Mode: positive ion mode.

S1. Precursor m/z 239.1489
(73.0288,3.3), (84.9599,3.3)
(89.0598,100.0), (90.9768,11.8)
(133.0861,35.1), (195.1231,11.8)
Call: The ion is C10H23O6+. Class: Organooxygen compounds. Possibly formed in the source. Estimated probability 1.00. Eluted at 0.0 min.

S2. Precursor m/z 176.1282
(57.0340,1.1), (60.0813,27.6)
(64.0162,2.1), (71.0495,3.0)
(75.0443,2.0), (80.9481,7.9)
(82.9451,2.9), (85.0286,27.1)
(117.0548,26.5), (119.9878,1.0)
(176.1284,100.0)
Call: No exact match. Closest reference: CAR 4:0 ([M+H]+ 232.1543), shifted by -56.0262 (-C3H4O). (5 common, 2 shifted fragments) Ion C8H18NO3+, neutral C8H17NO3. The formula is firmer than the structure. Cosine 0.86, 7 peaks. Eluted at 0.3 min.

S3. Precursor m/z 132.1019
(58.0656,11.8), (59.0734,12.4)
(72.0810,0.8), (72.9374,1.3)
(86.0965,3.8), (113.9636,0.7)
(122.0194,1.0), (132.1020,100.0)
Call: The ion is C6H14NO2+. Possibly formed in the source. Estimated probability 1.00. Eluted at 0.4 min.

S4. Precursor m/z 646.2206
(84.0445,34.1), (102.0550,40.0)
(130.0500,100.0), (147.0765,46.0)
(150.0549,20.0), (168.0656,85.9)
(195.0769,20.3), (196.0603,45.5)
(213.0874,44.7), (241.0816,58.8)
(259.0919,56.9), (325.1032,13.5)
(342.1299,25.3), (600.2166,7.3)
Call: Ion C25H36N5O15+, likely [M+H]+ of C25H35N5O15; structure open. Class: Carboxylic acids and derivatives. Estimated probability 0.95. Eluted at 0.6 min.

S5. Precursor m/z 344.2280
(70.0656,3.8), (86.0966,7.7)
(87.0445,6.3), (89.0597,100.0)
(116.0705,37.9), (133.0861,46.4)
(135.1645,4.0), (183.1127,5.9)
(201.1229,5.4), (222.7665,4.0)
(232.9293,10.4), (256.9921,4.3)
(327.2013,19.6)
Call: The ion is C14H34NO8+. Class: Organooxygen compounds. Estimated probability 1.00. Eluted at 0.8 min.

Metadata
Source given for the study: environmental samples
MS platform: Q Exactive
Preparation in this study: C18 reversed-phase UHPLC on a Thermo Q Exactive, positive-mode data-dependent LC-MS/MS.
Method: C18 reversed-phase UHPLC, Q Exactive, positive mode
Study: EMP 500 Metabolomics
Repository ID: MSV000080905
